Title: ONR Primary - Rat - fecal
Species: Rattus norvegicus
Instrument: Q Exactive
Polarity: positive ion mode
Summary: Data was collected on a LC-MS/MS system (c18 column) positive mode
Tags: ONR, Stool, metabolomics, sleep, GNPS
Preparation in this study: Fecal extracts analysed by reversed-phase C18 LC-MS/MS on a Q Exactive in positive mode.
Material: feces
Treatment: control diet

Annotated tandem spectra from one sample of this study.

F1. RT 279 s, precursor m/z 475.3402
475.3416 / 1.00 C29H47O5+ precursor
159.1175 / 0.35 C12H15+
97.0649 / 0.34 C6H9O+
199.1477 / 0.30 C15H19+
107.0857 / 0.14 C8H11+
173.1330 / 0.14 C13H17+
119.0856 / 0.13 C9H11+
457.3293 / 0.10 C29H45O4+ loss of H2O
81.0701 / 0.09 C6H9+
175.1482 / 0.09 C13H19+
Identity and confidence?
Ion formula probably C29H47O5+.

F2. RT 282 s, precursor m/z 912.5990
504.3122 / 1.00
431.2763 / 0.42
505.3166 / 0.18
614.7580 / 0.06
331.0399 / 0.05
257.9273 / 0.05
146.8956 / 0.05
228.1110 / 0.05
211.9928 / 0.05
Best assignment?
No annotation.

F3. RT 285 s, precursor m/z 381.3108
381.3112 / 1.00 C22H41N2O3+ precursor
72.0811 / 0.41 C4H10N+
363.3018 / 0.29 C22H39N2O2+ loss of H2O
346.2760 / 0.23 C22H36NO2+ loss of H2O + NH3
364.2861 / 0.14 C22H38NO3+ loss of NH3
113.0600 / 0.06 C6H9O2+
95.0856 / 0.04 C7H11+
81.0701 / 0.04 C6H9+
70.0655 / 0.04 C4H8N+
194.1184 / 0.04 C11H16NO2+ loss of C11H25NO
Identity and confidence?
Ion formula C22H41N2O3+; adduct and structure open.

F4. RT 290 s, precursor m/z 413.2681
255.2107 / 1.00 C19H27+ loss of C7H10O4
395.2574 / 0.29 C26H35O3+ loss of H2O
161.1326 / 0.26 C12H17+
413.2655 / 0.24 C26H37O4+ precursor
159.1177 / 0.22 C12H15+
173.1330 / 0.16 C13H17+
175.1481 / 0.16 C13H19+
81.0702 / 0.13 C6H9+
107.0856 / 0.12 C8H11+
147.1172 / 0.12 C11H15+
Annotation?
Ion formula C26H37O4+; adduct and structure open. Likely class: Steroids and steroid derivatives.

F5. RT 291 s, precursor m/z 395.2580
255.2111 / 1.00 C19H27+ loss of C7H8O3
161.1324 / 0.29 C12H17+
147.1166 / 0.16 C11H15+
119.0854 / 0.09 C9H11+
135.1166 / 0.09 C10H15+
173.1324 / 0.08 C13H17+
159.1168 / 0.08 C12H15+
145.1015 / 0.08 C11H13+
201.1640 / 0.07 C15H21+ loss of C11H14O3
81.0703 / 0.07 C6H9+
Best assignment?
Ion formula C26H35O3+; adduct and structure open. This ion alone may not settle the call.

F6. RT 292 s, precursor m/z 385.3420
367.3322 / 1.00 C22H43N2O2+ loss of H2O
350.3059 / 0.81 C22H40NO2+ loss of H2O + NH3
72.0811 / 0.51 C4H10N+
385.3428 / 0.19 C22H45N2O3+ precursor
368.3362 / 0.14
95.0857 / 0.10 C7H11+
351.3110 / 0.09
81.0700 / 0.05 C6H9+
67.0546 / 0.03
121.1012 / 0.03
What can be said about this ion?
Likely formula C22H44N2O3 ([M+H]+, ion C22H45N2O3+).

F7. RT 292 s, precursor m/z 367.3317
367.3324 / 1.00 C22H43N2O2+ precursor
350.3054 / 0.71 C22H40NO2+ loss of NH3
72.0811 / 0.46 C4H10N+
95.0856 / 0.09 C7H11+
350.3445 / 0.04
121.1013 / 0.04 C9H13+
351.3097 / 0.04
81.0701 / 0.03 C6H9+
332.2937 / 0.03 C22H38NO+ loss of H2O + NH3
233.2272 / 0.03 C17H29+ loss of C5H14N2O2
What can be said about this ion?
Ion formula C22H43N2O2+; adduct and structure open. May be an in-source fragment of F6.

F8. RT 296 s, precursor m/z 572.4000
131.0704 / 1.00 C6H11O3+
59.0497 / 0.81 C3H7O+
357.2793 / 0.18
103.0760 / 0.16 C5H11O2+
117.0916 / 0.05 C6H13O2+
189.1126 / 0.03
303.2149 / 0.02
158.1091 / 0.02
What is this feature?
Likely formula C27H54O11 ([M+NH4]+, ion C27H58NO11+).
Possible structures for C27H54O11 [M+NH4]+ (probability): 0.10 CC(O)COC(C)COC(C)COC(C)COC(C)COC(C)COC(C)COC(C)COC(C)C(=O)O (in silico) | 0.08 CC(O)COC(C)COC(C)COC(C)C(=O)OC(C)COC(C)COC(C)COC(C)COC(C)CO | 0.07 CC(O)COC(C)COC(C)COC(C)COC(C)COC(C)COC(C)COC(C)COCCC(=O)O | 0.75 none of these

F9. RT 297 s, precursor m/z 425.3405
425.3418 / 1.00 C29H45O2+ precursor
95.0856 / 0.92 C7H11+
189.1638 / 0.72 C14H21+
109.1012 / 0.71 C8H13+
119.0857 / 0.64 C9H11+
161.1328 / 0.61 C12H17+
133.1013 / 0.60 C10H13+
147.1170 / 0.55 C11H15+
107.0855 / 0.55 C8H11+
219.1740 / 0.53 C15H23O+
Annotation?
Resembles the [M+H]+ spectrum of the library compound (CC(=CCCC(C)C1CCC2(C)C3=CCC4C(C)(C)C(=O)CCC4(C)C3CCC12C)C(=O)O, m/z 455.3520); the precursor differs by -CH2O. (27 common, 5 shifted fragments) So [M+H]+ of C29H44O2. The link is tentative.

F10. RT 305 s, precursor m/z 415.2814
415.2816 / 1.00 C24H40NaO4+ precursor
357.2788 / 0.17
161.1326 / 0.08 C12H17+
95.0856 / 0.03 C7H11+
147.1168 / 0.03 C11H15+
135.1169 / 0.03 C10H15+
81.0701 / 0.03 C6H9+
109.1011 / 0.02 C8H13+
375.2871 / 0.02
149.1321 / 0.02 C11H17+
Annotation?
[M+Na]+ of C24H40O4: Hyodeoxycholic acid, CC(CCC(=O)O)C1CCC2C3CC(O)C4CC(O)CCC4(C)C3CCC12C, or an isomer much like it. Likely class: Steroids and steroid derivatives.
Possible structures for C24H40O4 [M+Na]+ (probability): 0.20 Deoxycholic acid, CC(CCC(=O)O)C1CCC2C3CCC4CC(O)CCC4(C)C3CC(O)C12C | 0.10 Avideoxycholic acid, CC(CCC(=O)O)C1C(O)CC2C3CCC4CC(O)CCC4(C)C3CCC21C | 0.09 CC(CCC(=O)O)C1CCC2C3CCC4CC(O)CCC4(C)C3C(O)CC12C | 0.09 11beta,12beta-Dihydroxy-5beta-cholan-24-oic Acid, CC(CCC(=O)O)C1CCC2C3CCC4CCCCC4(C)C3C(O)C(O)C12C | 0.09 Hyodeoxycholic acid, CC(CCC(=O)O)C1CCC2C3CC(O)C4CC(O)CCC4(C)C3CCC12C | 0.43 none of these

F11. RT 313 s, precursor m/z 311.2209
293.2108 / 1.00 C18H29O3+ loss of H2O
81.0702 / 0.45 C6H9+
275.2003 / 0.44 C18H27O2+ loss of 2 H2O
95.0859 / 0.38 C7H11+
67.0546 / 0.30 C5H7+
121.1011 / 0.28 C9H13+ loss of C9H18O4
153.0914 / 0.20 C9H13O2+ loss of C9H18O2
107.0853 / 0.20 C8H11+
109.1014 / 0.18 C8H13+
147.1169 / 0.17 C11H15+ loss of C7H16O4
What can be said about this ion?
Ion formula C18H31O4+; adduct and structure open.

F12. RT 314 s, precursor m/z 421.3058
403.2959 / 1.00 C24H39N2O3+ loss of H2O
114.0916 / 0.75 C6H12NO+
421.3028 / 0.37 C24H41N2O4+ precursor
131.1177 / 0.22 C6H15N2O+
109.1011 / 0.20 C8H13+
309.0869 / 0.20
255.1740 / 0.19
263.0810 / 0.19
72.0811 / 0.12 C4H10N+
81.0700 / 0.11 C6H9+
What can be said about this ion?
Ion formula probably C24H41N2O4+.

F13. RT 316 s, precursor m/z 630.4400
131.0704 / 1.00 C6H11O3+
59.0497 / 0.94 C3H7O+
103.0753 / 0.18 C5H11O2+
117.0908 / 0.06 C6H13O2+
215.2617 / 0.05
What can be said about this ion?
Likely formula C30H60O12 ([M+NH4]+, ion C30H64NO12+).
Possible structures for C30H60O12 [M+NH4]+ (probability): 0.11 CC(O)COC(C)COC(C)COC(C)COC(C)COC(C)COC(C)COC(C)COC(C)COC(C)C(=O)O (in silico) | 0.04 CC(O)COC(C)COC(C)COC(C)COC(C)COC(C)COC(C)COC(C)COC(C)COCCC(=O)O | 0.85 none of these

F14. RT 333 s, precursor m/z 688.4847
59.0497 / 1.00 C3H7O+
131.0705 / 0.98 C6H11O3+
103.0756 / 0.12 C5H11O2+
117.0909 / 0.10 C6H13O2+
109.0638 / 0.07
171.2121 / 0.07
433.1040 / 0.07
411.1032 / 0.06
163.1502 / 0.06
123.9858 / 0.06
Identity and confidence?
Likely formula C33H66O13 ([M+NH4]+, ion C33H70NO13+). Likely class: Organooxygen compounds.
Possible structures for C33H66O13 [M+NH4]+ (probability): 0.10 CC(O)COC(C)COC(C)COC(C)COC(C)COC(C)COC(C)COC(C)COC(C)COC(C)COC(C)C(=O)O (in silico) | 0.08 CC(O)COC(C)COC(C)COC(C)COC(C)COC(C)COC(C)COC(C)COC(C)COC(C)COCCC(=O)O | 0.82 none of these

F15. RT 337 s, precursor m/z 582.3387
146.0601 / 1.00 C9H8NO+
192.0657 / 0.63 C10H10NO3+
174.0555 / 0.33 C10H8NO2+
195.0548 / 0.06
546.0720 / 0.05
288.7406 / 0.05
527.9501 / 0.05
458.6791 / 0.05
141.9249 / 0.04
What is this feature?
Likely formula C34H47NO7 ([M+H]+, ion C34H48NO7+). Likely class: Steroids and steroid derivatives.
Possible structures for C34H47NO7 [M+H]+ (probability): 0.17 CC(CCC(=O)O)C1CCC2C3C(O)CC4CC(OC(=O)CC5C(=O)Nc6ccccc65)CCC4(C)C3CC(O)C12C (in silico) | 0.83 none of these

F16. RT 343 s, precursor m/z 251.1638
191.1068 / 1.00 C12H15O2+ loss of C3H8O
233.1544 / 0.36 C15H21O2+ loss of H2O
251.1642 / 0.28 C15H23O3+ precursor
57.0704 / 0.17 C4H9+ loss of C11H14O3
177.0907 / 0.10 C11H13O2+ loss of C4H10O
179.1059 / 0.10 C11H15O2+ loss of C4H8O
192.1097 / 0.07
Identity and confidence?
Likely formula C15H22O3 ([M+H]+, ion C15H23O3+).

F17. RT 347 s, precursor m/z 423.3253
423.3259 / 1.00 C29H43O2+ precursor
187.1485 / 0.85 C14H19+
95.0857 / 0.85 C7H11+
121.1015 / 0.78 C9H13+
145.1012 / 0.67 C11H13+
233.1542 / 0.63 C15H21O2+ loss of C14H22
109.1015 / 0.59 C8H13+
201.1646 / 0.58 C15H21+
173.1324 / 0.58 C13H17+
119.0858 / 0.56 C9H11+
What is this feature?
Ion formula C29H43O2+; adduct and structure open.

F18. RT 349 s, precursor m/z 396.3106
85.0286 / 1.00 C4H5O2+
396.3105 / 0.47 C23H42NO4+ precursor
60.0812 / 0.14 C3H10N+
81.0702 / 0.05 C6H9+
69.0704 / 0.05 C5H9+
144.1022 / 0.04
202.8211 / 0.03
115.0381 / 0.03
237.8251 / 0.03
120.8486 / 0.02
Best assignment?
Ion formula C23H42NO4+; adduct and structure open. Likely class: Fatty Acyls.

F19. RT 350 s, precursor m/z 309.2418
277.2160 / 1.00 C18H29O2+ loss of CH4O
121.1013 / 0.68 C9H13+ loss of C10H20O3
135.1169 / 0.53 C10H15+ loss of C9H18O3
81.0701 / 0.41 C6H9+
309.2428 / 0.37 C19H33O3+ precursor
95.0857 / 0.31 C7H11+
93.0700 / 0.28 C7H9+
67.0547 / 0.26 C5H7+
107.0858 / 0.26 C8H11+
133.1014 / 0.25 C10H13+ loss of C9H20O3
What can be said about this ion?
Ion formula C19H33O3+; adduct and structure open. Likely class: Fatty Acyls.

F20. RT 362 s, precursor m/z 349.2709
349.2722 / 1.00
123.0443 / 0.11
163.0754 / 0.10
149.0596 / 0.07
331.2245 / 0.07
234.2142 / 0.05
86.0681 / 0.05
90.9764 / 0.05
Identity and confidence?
Not annotated.

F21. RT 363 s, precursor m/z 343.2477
293.2110 / 1.00 C18H29O3+ loss of CH6O2
275.2007 / 0.41 C18H27O2+ loss of CH8O3
121.1012 / 0.26 C9H13+
95.0858 / 0.24 C7H11+
107.0857 / 0.11 C8H11+
81.0702 / 0.10 C6H9+
109.1012 / 0.10 C8H13+
217.1446 / 0.09 C11H21O4+ loss of C8H14O
93.0698 / 0.09 C7H9+
257.1904 / 0.08 C18H25O+ loss of CH10O4
Which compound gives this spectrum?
Likely formula C19H34O5 ([M+H]+, ion C19H35O5+).

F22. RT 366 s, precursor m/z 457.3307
149.0963 / 1.00 C10H13O+
411.3261 / 0.34 C28H43O2+ loss of CH2O2
187.1483 / 0.26 C14H19+
109.1013 / 0.25 C8H13+
393.3155 / 0.24 C28H41O+ loss of CH2O2 + H2O
185.1329 / 0.21 C14H17+
175.1483 / 0.20 C13H19+
189.1638 / 0.20 C14H21+
177.1640 / 0.19 C13H21+
119.0856 / 0.19 C9H11+
Which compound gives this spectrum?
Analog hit: Betulonic acid | C=C(C)C1CCC2(C(=O)O)CCC3(C)C(CCC4C5(C)CCC(=O)C(C)(C)C5CCC43C)C12 | [M+H]+ | delta +1.9793 | +O -CH2. 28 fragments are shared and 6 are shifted. Likely C29H44O4, observed as [M+H]+. The scaffold is a hypothesis.

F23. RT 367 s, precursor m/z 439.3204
439.3205 / 1.00 C29H43O3+ precursor
185.1330 / 0.53 C14H17+
187.1488 / 0.51 C14H19+
95.0854 / 0.44 C7H11+
233.1539 / 0.42 C15H21O2+
119.0858 / 0.40 C9H11+
161.1329 / 0.40 C12H17+
145.1014 / 0.34 C11H13+
159.1171 / 0.33 C12H15+
175.1485 / 0.32 C13H19+
Which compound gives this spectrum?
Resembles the [M+H]+ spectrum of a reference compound (CC(=CCCC(C)C1CCC2(C)C3=CCC4C(C)(C)C(=O)CCC4(C)C3CCC12C)C(=O)O, m/z 455.3520); the precursor differs by -CH4. 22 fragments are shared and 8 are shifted. Likely C29H42O3, observed as [M+H]+. The formula is firmer than the structure.

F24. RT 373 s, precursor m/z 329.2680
279.2319 / 1.00 C18H31O2+ loss of CH6O2
95.0856 / 0.52 C7H11+
81.0701 / 0.45 C6H9+
261.2213 / 0.40 C18H29O+ loss of CH8O3
109.1013 / 0.33 C8H13+
121.1012 / 0.26 C9H13+
67.0546 / 0.24
123.1170 / 0.21 C9H15+
93.0699 / 0.16 C7H9+
69.0702 / 0.15
What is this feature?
Level 3: related to the [M+H]+ ion of 8-hydroxy-8-(3-octyloxiran-2-yl)octanoic acid, CCCCCCCCC1OC1C(O)CCCCCCC(=O)O, with +CH2 (+14.0157 Da). (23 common, 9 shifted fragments) Likely C19H36O4, observed as [M+H]+. The formula is firmer than the structure.

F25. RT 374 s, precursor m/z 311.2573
95.0856 / 1.00 C7H11+
81.0701 / 0.98 C6H9+
109.1013 / 0.72 C8H13+
279.2312 / 0.62 C18H31O2+ loss of CH4O
67.0546 / 0.50 C5H7+
121.1012 / 0.42 C9H13+ loss of C10H22O3
71.0495 / 0.34 C4H7O+
261.2206 / 0.29 C18H29O+ loss of CH6O2
123.1169 / 0.28 C9H15+ loss of C10H20O3
93.0700 / 0.28 C7H9+
Best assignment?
Ion formula C19H35O3+; adduct and structure open.

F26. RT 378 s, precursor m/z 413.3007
145.0609 / 1.00 C5H9N2O3+
116.0345 / 0.19 C4H6NO3+
413.2980 / 0.11 C22H41N2O5+ precursor
395.2906 / 0.05 C22H39N2O4+ loss of H2O
187.0727 / 0.04
121.1018 / 0.03
388.1667 / 0.03
269.9983 / 0.03
What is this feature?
Ion formula probably C22H41N2O5+. This ion alone may not settle the call.

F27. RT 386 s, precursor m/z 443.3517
97.0649 / 1.00
425.3417 / 0.71 C29H45O2+ loss of H2O
159.1169 / 0.65 C12H15+
175.1480 / 0.53 C13H19+
95.0855 / 0.46 C7H11+
367.3004 / 0.43
147.1170 / 0.41 C11H15+
189.1639 / 0.39 C14H21+
119.0857 / 0.37 C9H11+
121.1011 / 0.36 C9H13+
What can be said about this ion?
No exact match. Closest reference: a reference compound, C=C(C)C1CCC2(C(=O)O)CCC3(C)C(CCC4C5(C)CCC(=O)C(C)(C)C5C(O)CC43C)C12 ([M+H]+ 471.3469), shifted by -27.9949 (-CO). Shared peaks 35, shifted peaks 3. Likely C29H46O3, observed as [M+H]+. The link is tentative.

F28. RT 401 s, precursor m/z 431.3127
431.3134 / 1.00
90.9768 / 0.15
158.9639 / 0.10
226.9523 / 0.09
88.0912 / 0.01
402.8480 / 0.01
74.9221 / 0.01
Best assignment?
No annotation.

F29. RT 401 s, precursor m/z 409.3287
123.0441 / 1.00 C7H7O2+
391.3218 / 0.76 C25H43O3+ loss of H2O
83.0858 / 0.21 C6H11+
69.0703 / 0.20 C5H9+
95.0858 / 0.13 C7H11+
149.0596 / 0.08 C9H9O2+
373.3110 / 0.08 C25H41O2+ loss of 2 H2O
97.1013 / 0.08 C7H13+
163.0753 / 0.07 C10H11O2+
55.0548 / 0.06 C4H7+
Best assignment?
Likely formula C25H44O4 ([M+H]+, ion C25H45O4+). Likely class: Fatty Acyls.

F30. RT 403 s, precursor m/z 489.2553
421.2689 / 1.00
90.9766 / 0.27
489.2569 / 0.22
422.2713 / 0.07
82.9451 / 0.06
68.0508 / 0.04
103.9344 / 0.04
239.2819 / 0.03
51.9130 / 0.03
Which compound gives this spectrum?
Not annotated.

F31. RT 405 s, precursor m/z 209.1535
95.0856 / 1.00 C7H11+ loss of C6H10O2
84.9598 / 0.97
149.1328 / 0.89 C11H17+ loss of C2H4O2
209.1532 / 0.45 C13H21O2+ precursor
117.9595 / 0.43
107.0855 / 0.35 C8H11+ loss of C5H10O2
191.1432 / 0.35 C13H19O+ loss of H2O
93.0701 / 0.33 C7H9+ loss of C6H12O2
143.9971 / 0.22
121.1013 / 0.21 C9H13+ loss of C4H8O2
Best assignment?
Ion formula C13H21O2+; adduct and structure open.

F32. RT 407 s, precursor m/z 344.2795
76.0396 / 1.00 C2H6NO2+
326.2684 / 0.20 C19H36NO3+ loss of H2O
121.1012 / 0.16 C9H13+
83.0858 / 0.14 C6H11+
135.1171 / 0.13 C10H15+
95.0856 / 0.06 C7H11+
69.0704 / 0.06 C5H9+
97.1014 / 0.06 C7H13+
81.0700 / 0.06 C6H9+
233.2274 / 0.05 C17H29+ loss of C2H9NO4
Annotation?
Ion formula C19H38NO4+; adduct and structure open. Likely class: Carboxylic acids and derivatives.

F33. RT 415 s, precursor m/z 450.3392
75.0266 / 1.00 C3H7S+
92.0530 / 0.34 C3H10NS+
432.3292 / 0.21 C27H46NOS+ loss of H2O
450.3414 / 0.08 C27H48NO2S+ precursor
323.2725 / 0.04 C24H35+ loss of C3H13NO2S
151.0752 / 0.04 C9H11O2+
402.3363 / 0.03
191.1059 / 0.03
417.7446 / 0.03
300.2354 / 0.03
What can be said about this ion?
Likely formula C27H47NO2S ([M+H]+, ion C27H48NO2S+). Likely class: Steroids and steroid derivatives.
Possible structures for C27H47NO2S [M+H]+ (probability): 0.21 CSCCNC(=O)CCC(C)C1CCC2C3CCC4CC(O)CCC4(C)C3CCC12C (in silico) | 0.79 none of these

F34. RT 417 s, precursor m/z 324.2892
62.0606 / 1.00 C2H8NO+
95.0857 / 0.14 C7H11+
324.2913 / 0.13 C20H38NO2+ precursor
81.0702 / 0.09 C6H9+
69.0703 / 0.09 C5H9+
67.0547 / 0.09 C5H7+
93.0699 / 0.04
83.0859 / 0.03
121.1013 / 0.03
293.2090 / 0.03
Identity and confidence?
[M+H]+ of NAE 18:2, C20H37NO2.

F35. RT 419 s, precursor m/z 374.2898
293.2109 / 1.00 C18H29O3+ loss of C2H11NO2
275.2000 / 0.57 C18H27O2+ loss of C2H13NO3
325.2370 / 0.49 C19H33O4+ loss of CH7NO
121.1012 / 0.17 C9H13+
153.0910 / 0.14 C9H13O2+
294.2138 / 0.12
95.0855 / 0.11 C7H11+
139.1120 / 0.11 C9H15O+
203.1279 / 0.11 C10H19O4+ loss of C10H21NO
109.1013 / 0.11 C8H13+
Best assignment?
Likely formula C20H36O5 ([M+NH4]+, ion C20H40NO5+).

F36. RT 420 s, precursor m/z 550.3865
184.0732 / 1.00 C5H15NO4P+
104.1071 / 0.88 C5H14NO+
86.0966 / 0.27 C5H12N+
243.8184 / 0.07
295.0114 / 0.06
64.9778 / 0.06
54.9381 / 0.05
Best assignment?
Level 3: LPC 20:1 | C28H56NO7P | [M+H]+.

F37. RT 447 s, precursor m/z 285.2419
271.2267 / 1.00 C16H31O3+ loss of CH2
99.0803 / 0.98 C6H11O+ loss of C11H22O2
71.0859 / 0.87 C5H11+
113.0963 / 0.68 C7H13O+ loss of C10H20O2
95.0858 / 0.64 C7H11+ loss of C10H22O3
69.0702 / 0.61 C5H9+
83.0857 / 0.60 C6H11+
81.0701 / 0.58 C6H9+
217.1956 / 0.56 C16H25+ loss of CH8O3
97.1014 / 0.51 C7H13+ loss of C10H20O3
Best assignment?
Likely formula C17H32O3 ([M+H]+, ion C17H33O3+).
Possible structures for C17H32O3 [M+H]+ (probability): 0.10 methyl 12-oxohexadecanoate, CCCCC(=O)CCCCCCCCCCC(=O)OC | 0.03 methyl 11-oxohexadecanoate, CCCCCC(=O)CCCCCCCCCC(=O)OC | 0.87 none of these

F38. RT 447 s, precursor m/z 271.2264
99.0806 / 1.00 C6H11O+ loss of C10H20O2
71.0859 / 0.89 C5H11+
83.0858 / 0.75 C6H11+ loss of C10H20O3
271.2270 / 0.69 C16H31O3+ precursor
113.0962 / 0.66 C7H13O+ loss of C9H18O2
95.0857 / 0.63 C7H11+ loss of C9H20O3
69.0703 / 0.62 C5H9+
81.0701 / 0.61 C6H9+ loss of C10H22O3
85.1013 / 0.59 C6H13+ loss of C10H18O3
97.1011 / 0.54 C7H13+ loss of C9H18O3
Which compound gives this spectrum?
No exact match. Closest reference: FA 18:1;O2 ([M+H-H2O]+ 297.2424), shifted by -26.0157 (-C2H2). (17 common, 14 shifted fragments) That gives C16H31O3+. The link is tentative. Co-elutes with F37, which gives this ion as a fragment: possibly formed in the source.
